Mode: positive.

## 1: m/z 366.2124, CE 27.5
strong (>30%): 81.0706 [C6H9+] 123.1171 [C9H15+] 169.1225 [C10H17O2+] 187.1330 [C10H19O3+]
medium (5-30%): 55.0551 [C4H7+] 67.0551 [C5H7+] 71.0500 [C4H7O+] 85.0291 [C4H5O2+] 93.0704 [C7H9+] 95.0498 [C6H7O+] 95.0861 [C7H11+] 97.1017 [C7H13+] 129.0913 [C7H13O2+] 151.1119 [C10H15O+]
Which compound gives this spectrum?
Ion C16H32NO8+, likely [M+NH4]+ of C16H28O8; structure open. Confidence 0.94.

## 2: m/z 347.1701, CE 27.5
strong (>30%): 85.0655 [C5H9O+]
medium (5-30%): 55.0551 [C4H7+] 83.0499 [C5H7O+] 97.0654 [C6H9O+] 103.0760 [C5H11O2+] 167.1069 [C10H15O2+]
weak (<5%): 67.0551 69.0344 [C4H5O+] 85.0291 [C4H5O2+] 93.0706 [C7H9+] 109.1016 139.1121 [C9H15O+] 245.1022 [C11H17O6+] 347.1707 [precursor]
Identity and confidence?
Ion formula C16H27O8+; adduct and structure open. Confidence 0.99.

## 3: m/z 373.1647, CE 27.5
strong (>30%): 137.0598 [C8H9O2+]
medium (5-30%): 122.0365 151.0755 [C9H11O2+] 177.0912 [C11H13O2+] 201.0913 [C13H13O2+] 305.1171 [C20H17O3+ (CH8O3 lost)] 337.1430
weak (<5%): 149.0600 [C9H9O2+] 189.0916 [C12H13O2+] 237.1120 [C13H17O4+] 355.1525
Identity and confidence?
Formula C21H24O6, ion [M+H]+. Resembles arctigenin (COc1cc(CC2C(=O)OCC2Cc2ccc(OC)c(OC)c2)ccc1O) but not peak for peak; possibly an isomer. Compound class: Furanoid lignans.

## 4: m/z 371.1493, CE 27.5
strong (>30%): 133.1013 [C10H13+] 137.0599 [C8H9O2+] 167.0707 [C9H11O3+] 191.1432 [C13H19O+] 217.0862 [C13H13O3+] 285.0767 [C16H13O5+ (C5H10O lost)] 300.0998 [C17H16O5+•] 353.1389 [C21H21O5+ (H2O lost)]
medium (5-30%): 187.0760 [C12H11O2+] 247.0967 [C14H15O4+] 249.0901 261.0915 [C18H13O2+] 321.1122 [C20H17O4+ (CH6O2 lost)] 341.1379
Best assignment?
Ion formula C21H23O6+; adduct and structure open. Confidence 0.99.

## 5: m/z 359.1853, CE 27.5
strong (>30%): 137.0598 [C8H9O2+] 151.0754 [C9H11O2+]
medium (5-30%): 107.0497 [C7H7O+] 121.0651 [C8H9O+] 122.0365 131.0493 [C9H7O+] 133.0649 [C9H9O+] 147.0805 [C10H11O+] 163.0755 [C10H11O2+] 165.0911 [C10H13O2+] 177.0912 [C11H13O2+] 326.1507
weak (<5%): 103.0546 [C8H7+] 136.0520
What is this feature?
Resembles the [M+H-H2O]+ spectrum of Secoisolariciresinol (COc1cc(CC(CO)C(CO)Cc2ccc(O)c(OC)c2)ccc1O, m/z 345.1697); the precursor differs by +CH2. (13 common, 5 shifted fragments) That gives C21H27O5+. Likely change: one more CH2 (methylated form or homolog). The link is tentative.

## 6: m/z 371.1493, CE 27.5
strong (>30%): 339.1229 [C20H19O5+ (CH4O lost)] 371.1487 [precursor]
medium (5-30%): 137.0599 [C8H9O2+] 167.0705 [C9H11O3+] 249.0912 [C17H13O2+] 252.0786 [C16H12O3+•] 265.0861 [C17H13O3+] 266.0939 [C17H14O3+•] 280.0733 [C17H12O4+•] 281.0816 [C17H13O4+ (C4H10O2 lost)] 293.1164 296.1044 311.1279 [C19H19O4+ (C2H4O2 lost)] 321.1127 [C20H17O4+ (CH6O2 lost)]
Annotation?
Ion formula C21H23O6+; adduct and structure open. Confidence 0.94.

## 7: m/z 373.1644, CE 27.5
strong (>30%): 137.0598 [C8H9O2+]
medium (5-30%): 122.0365 151.0754 [C9H11O2+ (piece *Cc1ccc(OC)c(OC)c1)] 177.0910 [C11H13O2+] 305.1172 [C20H17O3+ (CH8O3 lost)]
weak (<5%): 94.0418 121.0651 [C8H9O+ methoxybenzyl] 149.0598 [C9H9O2+] 237.1122 [C13H17O4+] 337.1435 [C21H21O4+ (2 H2O lost)]
Which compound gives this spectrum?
[M+H]+ of arctigenin (C21H24O6); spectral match. COc1cc(CC2C(=O)OCC2Cc2ccc(OC)c(OC)c2)ccc1O. (Lignans, neolignans and related compounds > Furanoid lignans).

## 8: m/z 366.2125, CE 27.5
strong (>30%): 81.0706 [C6H9+] 123.1172 [C9H15+] 139.1119 [C9H15O+] 151.1119 [C10H15O+] 169.1226 [C10H17O2+]
medium (5-30%): 67.0552 [C5H7+] 85.0291 [C4H5O2+] 93.0705 [C7H9+] 95.0861 [C7H11+] 107.0860 [C8H11+] 109.1016 [C8H13+] 111.0811 [C7H11O+] 121.1015 [C9H13+] 133.1014 [C10H13+]
Which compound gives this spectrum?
Ion C16H32NO8+, likely [M+NH4]+ of C16H28O8; structure open. Confidence 0.96.

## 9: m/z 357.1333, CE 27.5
strong (>30%): 137.0599 [C8H9O2+] 151.0392 [C8H7O3+]
medium (5-30%): 122.0365 143.0493 [C10H7O+] 321.1129 [C20H17O4+ (2 H2O lost)] 327.1230 [C19H19O5+ (CH2O lost)] 339.1230 [C20H19O5+ (H2O lost)] 357.1334 [precursor]
What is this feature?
Ion formula C20H21O6+; adduct and structure open. Confidence 1.00.

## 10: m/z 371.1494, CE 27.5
strong (>30%): 167.0706 [C9H11O3+] 187.0757 [C12H11O2+] 191.1431 [C13H19O+] 209.1540
medium (5-30%): 79.0550 [C6H7+] 105.0703 [C8H9+] 107.0497 [C7H7O+] 137.0598 [C8H9O2+] 175.0756 [C11H11O2+] 217.0859 [C13H13O3+] 309.1125 [C19H17O4+ (C2H6O2 lost)] 321.1119 [C20H17O4+ (CH6O2 lost)] 341.1383 [C20H21O5+ (CH2O lost)] 353.1375
Identity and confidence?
Ion formula C21H23O6+; adduct and structure open. Confidence 0.93.

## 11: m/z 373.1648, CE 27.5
strong (>30%): 137.0599 [C8H9O2+]
medium (5-30%): 122.0365 151.0754 [C9H11O2+ (piece *Cc1ccc(OC)c(OC)c1)] 177.0912 [C11H13O2+] 305.1172 [C20H17O3+ (CH8O3 lost)]
weak (<5%): 121.0651 [C8H9O+ methoxybenzyl] 149.0599 [C9H9O2+] 237.1121 [C13H17O4+] 337.1436 [C21H21O4+ (2 H2O lost)] 355.1534
What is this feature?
arctigenin, C21H24O6, [M+H]+, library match (level 2). SMILES c1cc(O)c(OC)cc1CC1C(=O)OCC1Cc1ccc(OC)c(OC)c1. (Furanoid lignans).

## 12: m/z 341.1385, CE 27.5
strong (>30%): 137.0598 [C8H9O2+]
medium (5-30%): 122.0367 151.0756 [C9H11O2+] 161.0599 [C10H9O2+] 175.0755 [C11H11O2+] 187.0755 [C12H11O2+] 219.0804 [C16H11O+] 251.1068 [C17H15O2+ (C3H6O3 lost)] 271.0966 [C16H15O4+ (C4H6O lost)] 279.1019 [C18H15O3+ (C2H6O2 lost)] 291.1015 [C19H15O3+ (CH6O2 lost)] 311.1280 [C19H19O4+ (CH2O lost)] 323.1279 [C20H19O4+ (H2O lost)] 341.1384 [precursor]
Which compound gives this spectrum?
Ion formula C20H21O5+; adduct and structure open. Confidence 1.00.

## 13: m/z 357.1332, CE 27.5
strong (>30%): 137.0598 [C8H9O2+] 357.1333 [precursor]
medium (5-30%): 122.0365 143.0493 [C10H7O+] 151.0392 [C8H7O3+] 327.1228 [C19H19O5+ (CH2O lost)]
Best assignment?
Ion formula C20H21O6+; adduct and structure open. Confidence 1.00.
Possible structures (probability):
- Pluviatilol, COc1cc(C2OCC3C(c4ccc5c(c4)OCO5)OCC23)ccc1O as [M+H]+, p=0.30
- 6-hydroxypinoresinol, COc1cc(C2OCC3C2COC3(O)c2ccc(O)c(OC)c2)ccc1O as [M+H-H2O]+, p=0.22
- 4alpha-hydroxypinoresinol, COc1cc(C2OC(O)C3C(c4ccc(O)c(OC)c4)OCC23)ccc1O as [M+H-H2O]+, p=0.08
- COc1cc(C2OCC3(OC3c3ccc(O)c(OC)c3)C2CO)ccc1O as [M+H-H2O]+, p=0.05
- none of these, p=0.35

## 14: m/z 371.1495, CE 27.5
strong (>30%): 151.0393 [C8H7O3+] 151.0755 [C9H11O2+]
medium (5-30%): 107.0497 [C7H7O+] 136.0520 137.0600 [C8H9O2+] 165.0552 [C9H9O3+] 189.0916 [C12H13O2+] 203.1068 [C13H15O2+] 219.1017 [C13H15O3+] 247.0972 [C14H15O4+] 335.1282 [C21H19O4+ (2 H2O lost)] 353.1389 [C21H21O5+ (H2O lost)] 371.1497 [precursor]
weak (<5%): 325.1440 [C20H21O4+ (CH2O2 lost)]
What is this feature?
Ion formula C21H23O6+; adduct and structure open. Confidence 1.00.

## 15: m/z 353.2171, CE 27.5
strong (>30%): 81.0706 [C6H9+] 95.0862 [C7H11+] 137.1326 [C10H17+] 155.1432 [C10H19O+] 173.1539 [C10H21O2+]
medium (5-30%): 55.0551 [C4H7+] 57.0708 [C4H9+] 67.0551 [C5H7+] 69.0708 [C5H9+] 85.0294 [C4H5O2+] 85.0656 [C5H9O+] 99.0810 [C6H11O+] 143.1435 [C9H19O+] 191.1645 [C10H23O3+]
Annotation?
Ion C16H33O8+, likely [M+H]+ of C16H32O8; structure open. Class: Fatty Acyls. Confidence 0.98.

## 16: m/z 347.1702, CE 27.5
strong (>30%): 85.0655 [C5H9O+]
medium (5-30%): 55.0551 [C4H7+] 83.0499 [C5H7O+] 97.0653 [C6H9O+] 139.1120 [C9H15O+] 167.1068 [C10H15O2+]
weak (<5%): 67.0551 [C5H7+] 85.0289 103.0759 [C5H11O2+] 109.1017 [C8H13+] 121.1015 [C9H13+] 149.0964 [C10H13O+] 245.1017 [C11H17O6+] 347.1693 [precursor]
What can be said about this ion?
Ion formula C16H27O8+; adduct and structure open. Confidence 0.99.

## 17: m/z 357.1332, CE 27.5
strong (>30%): 137.0598 [C8H9O2+] 151.0392 [C8H7O3+]
medium (5-30%): 122.0365 321.1120 [C20H17O4+ (2 H2O lost)] 339.1229 [C20H19O5+ (H2O lost)] 357.1334 [precursor]
weak (<5%): 143.0495 [C10H7O+] 165.0551 205.0866 261.0908 289.0857 327.1221
Identity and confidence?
Ion formula C20H21O6+; adduct and structure open. Confidence 1.00.

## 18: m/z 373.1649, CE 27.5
strong (>30%): 137.0599 [C8H9O2+]
medium (5-30%): 122.0366 151.0756 [C9H11O2+ (piece *Cc1ccc(OC)c(OC)c1)] 177.0912 [C11H13O2+] 305.1173 [C20H17O3+ (CH8O3 lost)]
weak (<5%): 149.0601 [C9H9O2+] 237.1123 [C13H17O4+] 337.1441 [C21H21O4+ (2 H2O lost)] 355.1545 [C21H23O5+ (H2O lost)]
Which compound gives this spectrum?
C21H24O6, seen as [M+H]+. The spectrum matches arctigenin, COc1cc(CC2C(=O)OCC2Cc2ccc(OC)c(OC)c2)ccc1O (MSI level 2). Compound class: Furanoid lignans.

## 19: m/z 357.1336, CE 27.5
strong (>30%): 137.0599 [C8H9O2+]
medium (5-30%): 122.0366 143.0494 [C10H7O+] 151.0392 [C8H7O3+] 153.0546 [C8H9O3+] 165.0551 [C9H9O3+] 219.0812 [C16H11O+] 247.0757 [C17H11O2+] 289.0860 [C19H13O3+ (CH8O3 lost)] 307.0964 [C19H15O4+ (CH6O2 lost)] 321.1122 [C20H17O4+ (2 H2O lost)] 327.1229 [C19H19O5+ (CH2O lost)] 339.1230 [C20H19O5+ (H2O lost)] 357.1335 [precursor]
Which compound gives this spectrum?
Ion formula C20H21O6+; adduct and structure open. Confidence 1.00.

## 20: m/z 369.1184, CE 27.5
strong (>30%): 85.0291 [C4H5O2+] 121.0651 [C8H9O+] 145.0650 [C10H9O+] 163.0756 [C10H11O2+] 207.0655 [C11H11O4+] 229.0861 [C14H13O3+]
medium (5-30%): 69.0344 [C4H5O+] 81.0343 [C5H5O+] 91.0549 [C7H7+] 105.0704 [C8H9+] 117.0702 [C9H9+] 127.0394 [C6H7O3+] 135.0805 [C9H11O+] 207.1380 [C13H19O2+]
Annotation?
Ion formula C17H21O9+; adduct and structure open. Confidence 0.95.
Possible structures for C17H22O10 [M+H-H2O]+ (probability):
- O=C(O)CC(=O)OCC1OC(OCCc2ccc(O)cc2)C(O)C(O)C1O, p=0.12
- none of these, p=0.88

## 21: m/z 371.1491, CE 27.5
strong (>30%): 137.0598 [C8H9O2+] 151.0394 [C8H7O3+] 167.0703 [C9H11O3+] 217.0858 [C13H13O3+] 285.0758 [C16H13O5+ (C5H10O lost)] 300.0994 [C17H16O5+•] 321.1122 [C20H17O4+ (CH6O2 lost)] 353.1385 [C21H21O5+ (H2O lost)] 371.1490 [precursor]
medium (5-30%): 151.0754 [C9H11O2+] 156.0569 [C11H8O+•] 239.0704 [C15H11O3+] 247.0970 [C14H15O4+] 309.1116
Identity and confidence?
Ion formula C21H23O6+; adduct and structure open. Confidence 0.99.

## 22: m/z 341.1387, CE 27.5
strong (>30%): 137.0598 [C8H9O2+] 187.0754 [C12H11O2+] 271.0965 [C16H15O4+ (C4H6O lost)] 291.1016 [C19H15O3+ (CH6O2 lost)] 323.1280 [C20H19O4+ (H2O lost)] 341.1390 [precursor]
medium (5-30%): 56.9657 61.0293 [C2H5O2+] 85.0290 [C4H5O2+] 98.9758 131.0494 [C9H7O+] 226.0236 263.1064 [C18H15O2+ (C2H6O3 lost)] 270.0887 [C16H14O4+•]
Which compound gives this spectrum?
Ion formula C20H21O5+; adduct and structure open. Confidence 1.00.

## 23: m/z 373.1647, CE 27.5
strong (>30%): 137.0598 [C8H9O2+]
medium (5-30%): 122.0365 151.0755 [C9H11O2+ (piece *Cc1ccc(OC)c(OC)c1)] 177.0910 [C11H13O2+] 305.1174 [C20H17O3+ (CH8O3 lost)]
weak (<5%): 237.1123 [C13H17O4+] 337.1436 [C21H21O4+ (2 H2O lost)]
What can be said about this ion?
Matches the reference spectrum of arctigenin. Formula C21H24O6, ion [M+H]+, structure COc1cc(CC2C(=O)OCC2Cc2ccc(OC)c(OC)c2)ccc1O. Class: Furanoid lignans.

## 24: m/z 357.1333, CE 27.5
strong (>30%): 137.0598 [C8H9O2+] 357.1333 [precursor]
medium (5-30%): 143.0493 [C10H7O+] 151.0392 [C8H7O3+] 327.1227 [C19H19O5+ (CH2O lost)]
weak (<5%): 122.0365
Best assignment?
Ion formula C20H21O6+; adduct and structure open. Confidence 1.00.
Possible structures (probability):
- Pluviatilol, COc1cc(C2OCC3C(c4ccc5c(c4)OCO5)OCC23)ccc1O as [M+H]+, p=0.30
- 6-hydroxypinoresinol, COc1cc(C2OCC3C2COC3(O)c2ccc(O)c(OC)c2)ccc1O as [M+H-H2O]+, p=0.22
- 4alpha-hydroxypinoresinol, COc1cc(C2OC(O)C3C(c4ccc(O)c(OC)c4)OCC23)ccc1O as [M+H-H2O]+, p=0.08
- COc1cc(C2OCC3(OC3c3ccc(O)c(OC)c3)C2CO)ccc1O as [M+H-H2O]+, p=0.05
- none of these, p=0.35

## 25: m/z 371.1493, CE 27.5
strong (>30%): 151.0392 [C8H7O3+] 151.0754 [C9H11O2+]
medium (5-30%): 107.0496 [C7H7O+] 137.0599 [C8H9O2+] 165.0549 [C9H9O3+] 335.1280 [C21H19O4+ (2 H2O lost)] 353.1386 [C21H21O5+ (H2O lost)] 371.1491 [precursor]
weak (<5%): 136.0520
What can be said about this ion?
Ion formula C21H23O6+; adduct and structure open. Confidence 1.00.

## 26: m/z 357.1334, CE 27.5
strong (>30%): 137.0598 [C8H9O2+]
medium (5-30%): 122.0365 143.0493 [C10H7O+] 151.0391 [C8H7O3+] 327.1226 [C19H19O5+ (CH2O lost)] 357.1334 [precursor]
What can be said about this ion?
Ion formula C20H21O6+; adduct and structure open. Confidence 1.00.
Possible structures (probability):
- Pluviatilol, COc1cc(C2OCC3C(c4ccc5c(c4)OCO5)OCC23)ccc1O as [M+H]+, p=0.30
- 6-hydroxypinoresinol, COc1cc(C2OCC3C2COC3(O)c2ccc(O)c(OC)c2)ccc1O as [M+H-H2O]+, p=0.22
- 4alpha-hydroxypinoresinol, COc1cc(C2OC(O)C3C(c4ccc(O)c(OC)c4)OCC23)ccc1O as [M+H-H2O]+, p=0.08
- COc1cc(C2OCC3(OC3c3ccc(O)c(OC)c3)C2CO)ccc1O as [M+H-H2O]+, p=0.05
- none of these, p=0.35

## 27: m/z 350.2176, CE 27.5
strong (>30%): 93.0706 [C7H9+] 107.0862 [C8H11+] 135.1170 [C10H15+]
medium (5-30%): 55.0550 [C4H7+] 67.0551 [C5H7+] 79.0550 [C6H7+] 81.0706 [C6H9+] 85.0291 [C4H5O2+] 91.0549 [C7H7+] 95.0863 [C7H11+] 97.0651 [C6H9O+] 109.1015 [C8H13+] 153.1276 [C10H17O+]
weak (<5%): 105.0706 [C8H9+]
Identity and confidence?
Ion C16H32NO7+, likely [M+NH4]+ of C16H28O7; structure open. Class: Prenol lipids. Confidence 0.99.
Possible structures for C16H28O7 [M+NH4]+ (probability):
- CC(C)C1(OC2OC(CO)C(O)C(O)C2O)CC=C(CO)CC1, p=0.05
- CC(C)=CCC(O)C(C)=CCOC1OC(CO)C(O)C(O)C1O, p=0.05
- none of these, p=0.90

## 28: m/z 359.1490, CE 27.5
strong (>30%): 137.0599 [C8H9O2+]
medium (5-30%): 122.0364 [C7H6O2+•] 165.0550 175.0757 [C11H11O2+] 187.0750 [C12H11O2+] 227.0706 [C14H11O3+] 240.0783 [C15H12O3+•] 255.0649 [C15H11O4+] 270.0893 [C16H14O4+•] 291.1015 [C19H15O3+ (CH8O3 lost)] 313.1075 323.1276 [C20H19O4+ (2 H2O lost)] 341.1389 [C20H21O5+ (H2O lost)] 359.1478 [precursor]
Best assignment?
Tentative: pinoresinol (C20H22O6, [M+H]+), COc1cc(C2OCC3C(c4ccc(O)c(OC)c4)OCC23)ccc1O, or a close isomer. Compound class: Lignans, neolignans and related compounds / Furanoid lignans.

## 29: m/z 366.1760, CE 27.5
strong (>30%): 139.0755 [C8H11O2+] 169.0861 [C9H13O3+]
medium (5-30%): 79.0549 [C6H7+] 81.0706 [C6H9+] 93.0704 [C7H9+] 95.0862 [C7H11+] 105.0704 [C8H9+] 107.0859 [C8H11+] 111.0808 [C7H11O+] 123.0808 [C8H11O+] 125.0964 [C8H13O+] 151.0755 [C9H11O2+]
weak (<5%): 91.0546 [C7H7+]
What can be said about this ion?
Ion C15H28NO9+, likely [M+NH4]+ of C15H24O9; structure open. Class: Organooxygen compounds. Confidence 0.99.

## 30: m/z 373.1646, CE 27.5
strong (>30%): 137.0598 [C8H9O2+]
medium (5-30%): 122.0365 151.0755 [C9H11O2+ (piece *Cc1ccc(OC)c(OC)c1)] 177.0909 [C11H13O2+] 305.1174 [C20H17O3+ (CH8O3 lost)] 337.1434 [C21H21O4+ (2 H2O lost)]
weak (<5%): 149.0595 [C9H9O2+] 189.0911 [C12H13O2+] 201.0909 [C13H13O2+] 237.1122 [C13H17O4+] 355.1541 [C21H23O5+ (H2O lost)]
What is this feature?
Putatively arctigenin (C21H24O6, [M+H]+): COc1ccc(CC2COC(=O)C2Cc2ccc(O)c(OC)c2)cc1OC. Compound class: Lignans, neolignans and related compounds > Furanoid lignans.

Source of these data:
Species named by the depositors: Forsythia viridissima
MS platform: Q Exactive
Dataset: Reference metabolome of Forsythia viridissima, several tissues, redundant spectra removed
